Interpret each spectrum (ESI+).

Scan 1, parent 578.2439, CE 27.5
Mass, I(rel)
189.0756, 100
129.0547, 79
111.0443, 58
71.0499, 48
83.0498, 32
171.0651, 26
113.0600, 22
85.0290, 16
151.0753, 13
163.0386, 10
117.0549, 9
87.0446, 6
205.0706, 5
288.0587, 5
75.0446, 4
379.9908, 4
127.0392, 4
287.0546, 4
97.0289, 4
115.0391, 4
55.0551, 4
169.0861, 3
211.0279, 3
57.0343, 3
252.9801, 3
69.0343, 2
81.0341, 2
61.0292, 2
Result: Ion C25H40NO14+, likely [M+NH4]+ of C25H36O14; structure open.
Peaks:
- 71.0499 = C4H7O+
- 75.0446 = C3H7O2+
- 83.0498 = C5H7O+
- 85.0290 = C4H5O2+
- 87.0446 = C4H7O2+
- 111.0443 = C6H7O2+
- 113.0600 = C6H9O2+
- 117.0549 = C5H9O3+
- 127.0392 = C6H7O3+
- 129.0547 = C6H9O3+
- 151.0753 = C9H11O2+
- 163.0386 = C9H7O3+
- 171.0651 = C8H11O4+
- 189.0756 = C8H13O5+
- 205.0706 = C8H13O6+
- 287.0546 = C15H11O6+

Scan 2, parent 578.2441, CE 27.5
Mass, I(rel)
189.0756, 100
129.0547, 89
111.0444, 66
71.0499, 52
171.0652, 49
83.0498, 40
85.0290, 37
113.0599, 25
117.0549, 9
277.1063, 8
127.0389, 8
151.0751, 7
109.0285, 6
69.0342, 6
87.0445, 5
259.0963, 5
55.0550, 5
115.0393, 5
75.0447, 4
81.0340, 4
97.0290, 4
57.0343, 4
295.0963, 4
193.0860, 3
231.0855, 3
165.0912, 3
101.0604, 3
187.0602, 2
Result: Ion C25H40NO14+, likely [M+NH4]+ of C25H36O14; structure open.
Peaks:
- 55.0550 = C4H7+
- 69.0342 = C4H5O+
- 71.0499 = C4H7O+
- 75.0447 = C3H7O2+
- 81.0340 = C5H5O+
- 83.0498 = C5H7O+
- 85.0290 = C4H5O2+
- 87.0445 = C4H7O2+
- 97.0290 = C5H5O2+
- 109.0285 = C6H5O2+
- 111.0444 = C6H7O2+
- 113.0599 = C6H9O2+
- 115.0393 = C5H7O3+
- 117.0549 = C5H9O3+
- 127.0389 = C6H7O3+
- 129.0547 = C6H9O3+
- 151.0751 = C9H11O2+
- 171.0652 = C8H11O4+
- 189.0756 = C8H13O5+
- 259.0963 = C15H15O4+

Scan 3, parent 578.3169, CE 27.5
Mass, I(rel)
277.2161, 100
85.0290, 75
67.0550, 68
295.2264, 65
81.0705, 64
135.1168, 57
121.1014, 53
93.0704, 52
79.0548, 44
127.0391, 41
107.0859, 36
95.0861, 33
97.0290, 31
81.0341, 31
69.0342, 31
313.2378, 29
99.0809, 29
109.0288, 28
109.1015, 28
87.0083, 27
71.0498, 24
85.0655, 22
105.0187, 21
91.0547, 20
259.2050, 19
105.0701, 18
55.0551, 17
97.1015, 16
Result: Ion C27H48NO12+, likely [M+NH4]+ of C27H44O12; structure open.
Peaks:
- 55.0551 = C4H7+
- 67.0550 = C5H7+
- 69.0342 = C4H5O+
- 71.0498 = C4H7O+
- 79.0548 = C6H7+
- 81.0341 = C5H5O+
- 81.0705 = C6H9+
- 85.0290 = C4H5O2+
- 85.0655 = C5H9O+
- 87.0083 = C3H3O3+
- 91.0547 = C7H7+
- 93.0704 = C7H9+
- 95.0861 = C7H11+
- 97.0290 = C5H5O2+
- 97.1015 = C7H13+
- 99.0809 = C6H11O+
- 105.0187 = C3H5O4+
- 105.0701 = C8H9+
- 107.0859 = C8H11+
- 109.0288 = C6H5O2+
- 109.1015 = C8H13+
- 121.1014 = C9H13+
- 127.0391 = C6H7O3+
- 135.1168 = C10H15+
- 277.2161 = C18H29O2+
- 295.2264 = C18H31O3+
- 313.2378 = C18H33O4+

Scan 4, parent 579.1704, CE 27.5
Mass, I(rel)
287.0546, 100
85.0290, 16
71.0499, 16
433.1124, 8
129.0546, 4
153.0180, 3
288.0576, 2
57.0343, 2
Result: [M+H]+, C27H30O14, C1(C)OC(Oc2cc(O)c3c(=O)c(OC4OC(C)C(O)C(O)C4O)c(-c4ccc(O)cc4)oc3c2)C(O)C(O)C1O, Kaempferitrin [level 2] A positional isomer or stereoisomer could give the same spectrum. Compound class: Phenylpropanoids and polyketides > Flavonoids. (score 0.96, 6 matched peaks).
Peaks:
- 57.0343 = C3H5O+
- 71.0499 = C4H7O+
- 85.0290 = C4H5O2+
- 129.0546 = C6H9O3+
- 287.0546 = C15H11O6+
- 433.1124 = C21H21O10+

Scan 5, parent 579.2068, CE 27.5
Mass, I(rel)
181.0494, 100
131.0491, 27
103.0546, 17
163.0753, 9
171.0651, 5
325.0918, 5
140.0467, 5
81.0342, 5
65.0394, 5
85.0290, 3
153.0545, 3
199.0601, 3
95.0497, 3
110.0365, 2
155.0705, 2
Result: Formula only (level 4): ion C28H35O13+; adduct uncertain.
Peaks:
- 65.0394 = C5H5+
- 81.0342 = C5H5O+
- 103.0546 = C8H7+
- 131.0491 = C9H7O+
- 163.0753 = C10H11O2+
- 171.0651 = C8H11O4+
- 181.0494 = C9H9O4+
- 325.0918 = C15H17O8+

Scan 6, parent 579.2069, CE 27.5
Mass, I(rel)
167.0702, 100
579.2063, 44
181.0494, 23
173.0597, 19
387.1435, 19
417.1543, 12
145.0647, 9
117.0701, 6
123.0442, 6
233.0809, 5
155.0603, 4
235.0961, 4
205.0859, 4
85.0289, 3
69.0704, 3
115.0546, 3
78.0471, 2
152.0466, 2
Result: Composition C28H35O13+; not identified further. Likely class: Lignan glycosides.
Peaks:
- 117.0701 = C9H9+
- 123.0442 = C7H7O2+
- 145.0647 = C10H9O+
- 167.0702 = C9H11O3+
- 173.0597 = C11H9O2+
- 181.0494 = C9H9O4+
- 233.0809 = C13H13O4+
- 235.0961 = C13H15O4+
- 387.1435 = C21H23O7+
- 417.1543 = C22H25O8+
- 579.2063 = C28H35O13+ (precursor)

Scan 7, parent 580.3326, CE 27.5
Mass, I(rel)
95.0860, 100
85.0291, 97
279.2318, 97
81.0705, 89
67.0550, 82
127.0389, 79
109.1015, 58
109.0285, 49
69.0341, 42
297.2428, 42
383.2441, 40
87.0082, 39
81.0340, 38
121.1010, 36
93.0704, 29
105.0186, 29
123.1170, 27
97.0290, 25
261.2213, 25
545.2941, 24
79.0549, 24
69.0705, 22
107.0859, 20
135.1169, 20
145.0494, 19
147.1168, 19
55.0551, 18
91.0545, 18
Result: Ion C27H50NO12+, likely [M+NH4]+ of C27H46O12; structure open.
Peaks:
- 55.0551 = C4H7+
- 67.0550 = C5H7+
- 69.0341 = C4H5O+
- 69.0705 = C5H9+
- 79.0549 = C6H7+
- 81.0340 = C5H5O+
- 81.0705 = C6H9+
- 85.0291 = C4H5O2+
- 87.0082 = C3H3O3+
- 91.0545 = C7H7+
- 93.0704 = C7H9+
- 95.0860 = C7H11+
- 97.0290 = C5H5O2+
- 105.0186 = C3H5O4+
- 107.0859 = C8H11+
- 109.0285 = C6H5O2+
- 109.1015 = C8H13+
- 121.1010 = C9H13+
- 123.1170 = C9H15+
- 127.0389 = C6H7O3+
- 135.1169 = C10H15+
- 145.0494 = C6H9O4+
- 147.1168 = C11H15+
- 261.2213 = C18H29O+
- 279.2318 = C18H31O2+
- 297.2428 = C18H33O3+
- 383.2441 = C21H35O6+

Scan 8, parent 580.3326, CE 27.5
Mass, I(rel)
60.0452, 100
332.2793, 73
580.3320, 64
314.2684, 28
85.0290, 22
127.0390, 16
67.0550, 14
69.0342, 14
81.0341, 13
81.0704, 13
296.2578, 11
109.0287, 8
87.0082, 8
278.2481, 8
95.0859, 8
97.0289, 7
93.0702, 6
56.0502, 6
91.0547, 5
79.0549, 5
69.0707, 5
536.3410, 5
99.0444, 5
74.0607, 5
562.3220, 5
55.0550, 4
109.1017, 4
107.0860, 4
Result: Ion C27H50NO12+, likely [M+H]+ of C27H49NO12; structure open.
Peaks:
- 55.0550 = C4H7+
- 56.0502 = C3H6N+
- 60.0452 = C2H6NO+
- 67.0550 = C5H7+
- 69.0342 = C4H5O+
- 69.0707 = C5H9+
- 74.0607 = C3H8NO+
- 79.0549 = C6H7+
- 81.0341 = C5H5O+
- 81.0704 = C6H9+
- 85.0290 = C4H5O2+
- 87.0082 = C3H3O3+
- 91.0547 = C7H7+
- 93.0702 = C7H9+
- 95.0859 = C7H11+
- 97.0289 = C5H5O2+
- 99.0444 = C5H7O2+
- 107.0860 = C8H11+
- 109.0287 = C6H5O2+
- 109.1017 = C8H13+
- 127.0390 = C6H7O3+
- 278.2481 = C18H32NO+
- 296.2578 = C18H34NO2+
- 314.2684 = C18H36NO3+
- 332.2793 = C18H38NO4+
- 562.3220 = C27H48NO11+
- 580.3320 = C27H50NO12+ (precursor)

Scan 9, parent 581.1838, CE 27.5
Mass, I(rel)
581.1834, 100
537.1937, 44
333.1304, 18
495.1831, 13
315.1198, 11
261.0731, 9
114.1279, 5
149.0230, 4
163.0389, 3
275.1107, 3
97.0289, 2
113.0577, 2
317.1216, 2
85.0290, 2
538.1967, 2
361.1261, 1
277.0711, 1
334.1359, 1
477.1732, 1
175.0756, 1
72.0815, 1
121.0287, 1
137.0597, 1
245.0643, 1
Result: Ion C25H34NaO14+, likely [M+Na]+ of C25H34O14; structure open.
Peaks:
- 85.0290 = C4H5O2+
- 97.0289 = C5H5O2+
- 113.0577 = C4H10NaO2+
- 149.0230 = C8H5O3+
- 163.0389 = C9H7O3+
- 261.0731 = C12H14NaO5+
- 275.1107 = C10H20NaO7+
- 315.1198 = C16H20NaO5+
- 333.1304 = C16H22NaO6+
- 495.1831 = C22H32NaO11+
- 537.1937 = C24H34NaO12+
- 581.1834 = C25H34NaO14+ (precursor)

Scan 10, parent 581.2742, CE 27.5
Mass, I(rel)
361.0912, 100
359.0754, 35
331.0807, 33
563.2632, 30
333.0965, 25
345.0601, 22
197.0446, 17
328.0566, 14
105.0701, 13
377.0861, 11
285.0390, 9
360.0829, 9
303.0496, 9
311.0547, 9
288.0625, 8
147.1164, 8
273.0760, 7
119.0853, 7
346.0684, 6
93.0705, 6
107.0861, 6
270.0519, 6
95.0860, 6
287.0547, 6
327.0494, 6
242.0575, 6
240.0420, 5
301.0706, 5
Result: Best ion formula, uncertain: C33H41O9+.
Peaks:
- 93.0705 = C7H9+
- 95.0860 = C7H11+
- 105.0701 = C8H9+
- 107.0861 = C8H11+
- 119.0853 = C9H11+
- 147.1164 = C11H15+
- 197.0446 = C9H9O5+
- 273.0760 = C15H13O5+
- 285.0390 = C15H9O6+
- 287.0547 = C15H11O6+
- 301.0706 = C16H13O6+
- 303.0496 = C15H11O7+
- 311.0547 = C17H11O6+
- 327.0494 = C17H11O7+
- 331.0807 = C17H15O7+
- 333.0965 = C17H17O7+
- 345.0601 = C17H13O8+
- 359.0754 = C18H15O8+
- 361.0912 = C18H17O8+
- 377.0861 = C18H17O9+
- 563.2632 = C33H39O8+

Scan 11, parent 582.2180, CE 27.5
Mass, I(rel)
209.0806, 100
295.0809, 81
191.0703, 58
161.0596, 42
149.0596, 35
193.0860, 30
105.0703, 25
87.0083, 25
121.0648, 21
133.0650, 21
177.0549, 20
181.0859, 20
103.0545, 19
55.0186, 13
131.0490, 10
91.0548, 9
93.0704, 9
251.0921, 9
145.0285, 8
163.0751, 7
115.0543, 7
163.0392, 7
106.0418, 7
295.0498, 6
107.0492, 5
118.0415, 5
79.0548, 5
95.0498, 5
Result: Ion C27H36NO13+, likely [M+NH4]+ of C27H32O13; structure open.
Peaks:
- 55.0186 = C3H3O+
- 79.0548 = C6H7+
- 87.0083 = C3H3O3+
- 91.0548 = C7H7+
- 93.0704 = C7H9+
- 95.0498 = C6H7O+
- 103.0545 = C8H7+
- 105.0703 = C8H9+
- 107.0492 = C7H7O+
- 115.0543 = C9H7+
- 121.0648 = C8H9O+
- 131.0490 = C9H7O+
- 133.0650 = C9H9O+
- 145.0285 = C9H5O2+
- 149.0596 = C9H9O2+
- 161.0596 = C10H9O2+
- 163.0392 = C9H7O3+
- 163.0751 = C10H11O2+
- 177.0549 = C10H9O3+
- 181.0859 = C10H13O3+
- 191.0703 = C11H11O3+
- 193.0860 = C11H13O3+
- 209.0806 = C11H13O4+
- 251.0921 = C13H15O5+
- 295.0809 = C14H15O7+

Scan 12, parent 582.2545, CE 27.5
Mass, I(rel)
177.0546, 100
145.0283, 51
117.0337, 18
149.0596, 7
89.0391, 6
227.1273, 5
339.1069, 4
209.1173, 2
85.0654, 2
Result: Ion C28H40NO12+, likely [M+NH4]+ of C28H36O12; structure open. Likely class: Fatty Acyls.
Candidates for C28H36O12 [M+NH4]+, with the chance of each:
- COc1cc(C=CC(=O)OCC2OC(OCCC=CCC3C(=O)CCC3CC(=O)O)C(O)C(O)C2O)ccc1O (15%)
- not listed (85%)
Peaks:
- 89.0391 = C7H5+
- 117.0337 = C8H5O+
- 145.0283 = C9H5O2+
- 149.0596 = C9H9O2+
- 177.0546 = C10H9O3+
- 227.1273 = C12H19O4+
- 339.1069 = C16H19O8+

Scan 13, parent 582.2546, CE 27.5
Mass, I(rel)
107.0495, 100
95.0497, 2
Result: Composition C28H40NO12+; not identified further.
Peaks:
- 107.0495 = C7H7O+

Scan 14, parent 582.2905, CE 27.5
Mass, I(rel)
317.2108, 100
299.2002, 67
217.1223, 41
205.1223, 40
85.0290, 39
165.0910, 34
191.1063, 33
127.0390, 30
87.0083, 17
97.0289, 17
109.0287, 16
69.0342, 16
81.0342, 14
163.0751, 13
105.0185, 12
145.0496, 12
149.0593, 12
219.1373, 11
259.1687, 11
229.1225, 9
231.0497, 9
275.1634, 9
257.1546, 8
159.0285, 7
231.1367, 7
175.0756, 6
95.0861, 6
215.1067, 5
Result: Ion C29H44NO11+, likely [M+NH4]+ of C29H40O11; structure open. Likely class: Prenol lipids.
Peaks:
- 69.0342 = C4H5O+
- 81.0342 = C5H5O+
- 85.0290 = C4H5O2+
- 87.0083 = C3H3O3+
- 95.0861 = C7H11+
- 97.0289 = C5H5O2+
- 105.0185 = C3H5O4+
- 109.0287 = C6H5O2+
- 127.0390 = C6H7O3+
- 145.0496 = C6H9O4+
- 149.0593 = C9H9O2+
- 159.0285 = C6H7O5+
- 163.0751 = C10H11O2+
- 165.0910 = C10H13O2+
- 175.0756 = C11H11O2+
- 191.1063 = C12H15O2+
- 205.1223 = C13H17O2+
- 215.1067 = C14H15O2+
- 217.1223 = C14H17O2+
- 219.1373 = C14H19O2+
- 229.1225 = C15H17O2+
- 231.0497 = C9H11O7+
- 257.1546 = C17H21O2+
- 259.1687 = C17H23O2+
- 299.2002 = C20H27O2+
- 317.2108 = C20H29O3+

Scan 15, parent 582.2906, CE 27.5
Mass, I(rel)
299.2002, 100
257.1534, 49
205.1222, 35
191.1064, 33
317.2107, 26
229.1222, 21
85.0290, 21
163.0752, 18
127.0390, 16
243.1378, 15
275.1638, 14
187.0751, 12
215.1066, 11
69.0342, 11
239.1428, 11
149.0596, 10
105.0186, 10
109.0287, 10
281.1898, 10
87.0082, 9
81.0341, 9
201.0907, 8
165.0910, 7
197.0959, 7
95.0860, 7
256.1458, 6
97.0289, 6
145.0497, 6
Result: Ion C29H44NO11+, likely [M+NH4]+ of C29H40O11; structure open. Likely class: Prenol lipids.
Peaks:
- 69.0342 = C4H5O+
- 81.0341 = C5H5O+
- 85.0290 = C4H5O2+
- 87.0082 = C3H3O3+
- 95.0860 = C7H11+
- 97.0289 = C5H5O2+
- 105.0186 = C3H5O4+
- 109.0287 = C6H5O2+
- 127.0390 = C6H7O3+
- 145.0497 = C6H9O4+
- 149.0596 = C9H9O2+
- 163.0752 = C10H11O2+
- 165.0910 = C10H13O2+
- 187.0751 = C12H11O2+
- 191.1064 = C12H15O2+
- 197.0959 = C14H13O+
- 201.0907 = C13H13O2+
- 205.1222 = C13H17O2+
- 215.1066 = C14H15O2+
- 229.1222 = C15H17O2+
- 239.1428 = C17H19O+
- 243.1378 = C16H19O2+
- 257.1534 = C17H21O2+
- 275.1638 = C17H23O3+
- 281.1898 = C20H25O+
- 299.2002 = C20H27O2+
- 317.2107 = C20H29O3+

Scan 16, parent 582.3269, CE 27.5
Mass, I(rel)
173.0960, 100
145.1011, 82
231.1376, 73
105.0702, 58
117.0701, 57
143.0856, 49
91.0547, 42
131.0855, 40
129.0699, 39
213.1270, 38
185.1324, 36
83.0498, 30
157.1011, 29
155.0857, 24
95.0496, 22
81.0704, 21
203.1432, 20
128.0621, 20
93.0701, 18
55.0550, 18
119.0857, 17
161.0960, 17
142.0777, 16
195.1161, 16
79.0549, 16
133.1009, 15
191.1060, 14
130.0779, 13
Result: Ion C30H48NO10+, likely [M+NH4]+ of C30H44O10; structure open. Likely class: Prenol lipids.
Peaks:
- 55.0550 = C4H7+
- 79.0549 = C6H7+
- 81.0704 = C6H9+
- 83.0498 = C5H7O+
- 91.0547 = C7H7+
- 93.0701 = C7H9+
- 95.0496 = C6H7O+
- 105.0702 = C8H9+
- 117.0701 = C9H9+
- 119.0857 = C9H11+
- 128.0621 = C10H8+•
- 129.0699 = C10H9+
- 130.0779 = C10H10+•
- 131.0855 = C10H11+
- 133.1009 = C10H13+
- 142.0777 = C11H10+•
- 143.0856 = C11H11+
- 145.1011 = C11H13+
- 155.0857 = C12H11+
- 157.1011 = C12H13+
- 161.0960 = C11H13O+
- 173.0960 = C12H13O+
- 185.1324 = C14H17+
- 191.1060 = C12H15O2+
- 195.1161 = C15H15+
- 203.1432 = C14H19O+
- 213.1270 = C15H17O+
- 231.1376 = C15H19O2+

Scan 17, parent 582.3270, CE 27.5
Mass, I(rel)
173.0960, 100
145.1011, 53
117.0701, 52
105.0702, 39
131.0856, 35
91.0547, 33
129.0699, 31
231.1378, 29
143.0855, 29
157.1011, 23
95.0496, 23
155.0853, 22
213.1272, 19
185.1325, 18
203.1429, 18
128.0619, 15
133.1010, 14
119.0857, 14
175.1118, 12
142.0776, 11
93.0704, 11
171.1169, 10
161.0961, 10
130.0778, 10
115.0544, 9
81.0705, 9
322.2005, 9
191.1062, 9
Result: Ion C30H48NO10+, likely [M+NH4]+ of C30H44O10; structure open. Likely class: Prenol lipids.
Peaks:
- 81.0705 = C6H9+
- 91.0547 = C7H7+
- 93.0704 = C7H9+
- 95.0496 = C6H7O+
- 105.0702 = C8H9+
- 115.0544 = C9H7+
- 117.0701 = C9H9+
- 119.0857 = C9H11+
- 128.0619 = C10H8+•
- 129.0699 = C10H9+
- 131.0856 = C10H11+
- 133.1010 = C10H13+
- 142.0776 = C11H10+•
- 143.0855 = C11H11+
- 145.1011 = C11H13+
- 155.0853 = C12H11+
- 157.1011 = C12H13+
- 161.0961 = C11H13O+
- 171.1169 = C13H15+
- 173.0960 = C12H13O+
- 175.1118 = C12H15O+
- 185.1325 = C14H17+
- 191.1062 = C12H15O2+
- 203.1429 = C14H19O+
- 213.1272 = C15H17O+
- 231.1378 = C15H19O2+

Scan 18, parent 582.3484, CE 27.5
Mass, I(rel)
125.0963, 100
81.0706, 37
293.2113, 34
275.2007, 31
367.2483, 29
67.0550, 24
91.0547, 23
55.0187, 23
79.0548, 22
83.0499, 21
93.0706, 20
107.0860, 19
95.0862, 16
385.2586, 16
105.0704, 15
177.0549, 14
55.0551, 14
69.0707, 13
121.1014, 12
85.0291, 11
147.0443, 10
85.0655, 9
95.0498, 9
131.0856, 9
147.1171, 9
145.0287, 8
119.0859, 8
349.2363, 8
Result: Ion C27H52NO12+, likely [M+NH4]+ of C27H48O12; structure open.
Peaks:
- 55.0187 = C3H3O+
- 55.0551 = C4H7+
- 67.0550 = C5H7+
- 69.0707 = C5H9+
- 79.0548 = C6H7+
- 81.0706 = C6H9+
- 83.0499 = C5H7O+
- 85.0291 = C4H5O2+
- 85.0655 = C5H9O+
- 91.0547 = C7H7+
- 93.0706 = C7H9+
- 95.0498 = C6H7O+
- 95.0862 = C7H11+
- 105.0704 = C8H9+
- 107.0860 = C8H11+
- 119.0859 = C9H11+
- 121.1014 = C9H13+
- 125.0963 = C8H13O+
- 131.0856 = C10H11+
- 145.0287 = C9H5O2+
- 147.0443 = C9H7O2+
- 147.1171 = C11H15+
- 177.0549 = C10H9O3+
- 275.2007 = C18H27O2+
- 293.2113 = C18H29O3+
- 385.2586 = C21H37O6+

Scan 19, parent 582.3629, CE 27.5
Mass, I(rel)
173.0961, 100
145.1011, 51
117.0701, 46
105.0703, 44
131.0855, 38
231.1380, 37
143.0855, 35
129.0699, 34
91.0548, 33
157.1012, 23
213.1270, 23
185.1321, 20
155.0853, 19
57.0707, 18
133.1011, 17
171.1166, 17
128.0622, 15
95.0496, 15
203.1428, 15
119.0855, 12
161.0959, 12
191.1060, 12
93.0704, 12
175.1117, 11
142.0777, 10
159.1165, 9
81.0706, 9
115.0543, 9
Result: Ion C31H52NO9+, likely [M+NH4]+ of C31H48O9; structure open.
Peaks:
- 57.0707 = C4H9+
- 81.0706 = C6H9+
- 91.0548 = C7H7+
- 93.0704 = C7H9+
- 95.0496 = C6H7O+
- 105.0703 = C8H9+
- 115.0543 = C9H7+
- 117.0701 = C9H9+
- 119.0855 = C9H11+
- 128.0622 = C10H8+•
- 129.0699 = C10H9+
- 131.0855 = C10H11+
- 133.1011 = C10H13+
- 142.0777 = C11H10+•
- 143.0855 = C11H11+
- 145.1011 = C11H13+
- 155.0853 = C12H11+
- 157.1012 = C12H13+
- 159.1165 = C12H15+
- 161.0959 = C11H13O+
- 171.1166 = C13H15+
- 173.0961 = C12H13O+
- 175.1117 = C12H15O+
- 185.1321 = C14H17+
- 191.1060 = C12H15O2+
- 203.1428 = C14H19O+
- 213.1270 = C15H17O+
- 231.1380 = C15H19O2+

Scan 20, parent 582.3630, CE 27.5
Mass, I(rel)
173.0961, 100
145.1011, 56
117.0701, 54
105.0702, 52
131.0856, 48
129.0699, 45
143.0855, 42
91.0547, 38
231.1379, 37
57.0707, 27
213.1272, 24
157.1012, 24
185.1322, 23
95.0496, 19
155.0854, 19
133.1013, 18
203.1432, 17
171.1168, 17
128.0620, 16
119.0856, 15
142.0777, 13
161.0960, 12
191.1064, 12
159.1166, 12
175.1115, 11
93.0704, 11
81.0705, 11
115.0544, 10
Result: Ion C31H52NO9+, likely [M+NH4]+ of C31H48O9; structure open.
Peaks:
- 57.0707 = C4H9+
- 81.0705 = C6H9+
- 91.0547 = C7H7+
- 93.0704 = C7H9+
- 95.0496 = C6H7O+
- 105.0702 = C8H9+
- 115.0544 = C9H7+
- 117.0701 = C9H9+
- 119.0856 = C9H11+
- 128.0620 = C10H8+•
- 129.0699 = C10H9+
- 131.0856 = C10H11+
- 133.1013 = C10H13+
- 142.0777 = C11H10+•
- 143.0855 = C11H11+
- 145.1011 = C11H13+
- 155.0854 = C12H11+
- 157.1012 = C12H13+
- 159.1166 = C12H15+
- 161.0960 = C11H13O+
- 171.1168 = C13H15+
- 173.0961 = C12H13O+
- 175.1115 = C12H15O+
- 185.1322 = C14H17+
- 191.1064 = C12H15O2+
- 203.1432 = C14H19O+
- 213.1272 = C15H17O+
- 231.1379 = C15H19O2+

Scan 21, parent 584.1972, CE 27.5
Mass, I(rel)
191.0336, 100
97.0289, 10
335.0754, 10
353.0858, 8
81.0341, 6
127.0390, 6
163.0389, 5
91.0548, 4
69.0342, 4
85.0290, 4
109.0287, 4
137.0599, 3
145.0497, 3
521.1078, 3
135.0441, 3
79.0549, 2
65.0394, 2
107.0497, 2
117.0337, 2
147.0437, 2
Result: Ion C26H34NO14+, likely [M+NH4]+ of C26H30O14; structure open.
Peaks:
- 81.0341 = C5H5O+
- 91.0548 = C7H7+
- 97.0289 = C5H5O2+
- 127.0390 = C6H7O3+
- 163.0389 = C9H7O3+
- 191.0336 = C10H7O4+

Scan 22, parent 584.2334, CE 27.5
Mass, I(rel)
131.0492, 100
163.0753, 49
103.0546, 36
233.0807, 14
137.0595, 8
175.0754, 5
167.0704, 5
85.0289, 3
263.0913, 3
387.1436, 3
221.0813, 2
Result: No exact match. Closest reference: 8-Hydroxypinoresinol 4'-glucoside, COc1cc(C2OCC3C(c4ccc(OC5OC(CO)C(O)C(O)C5O)c(OC)c4)OCC23O)ccc1O ([M+NH4]+ 554.2232), shifted by +30.0106 (+CH2O). So [M+NH4]+ of C27H34O13. The scaffold is a hypothesis. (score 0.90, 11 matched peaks).
Peaks:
- 85.0289 = C4H5O2+
- 103.0546 = C8H7+
- 131.0492 = C9H7O+
- 137.0595 = C8H9O2+
- 163.0753 = C10H11O2+
- 167.0704 = C9H11O3+
- 175.0754 = C11H11O2+
- 221.0813 = C12H13O4+
- 233.0807 = C13H13O4+
- 263.0913 = C14H15O5+
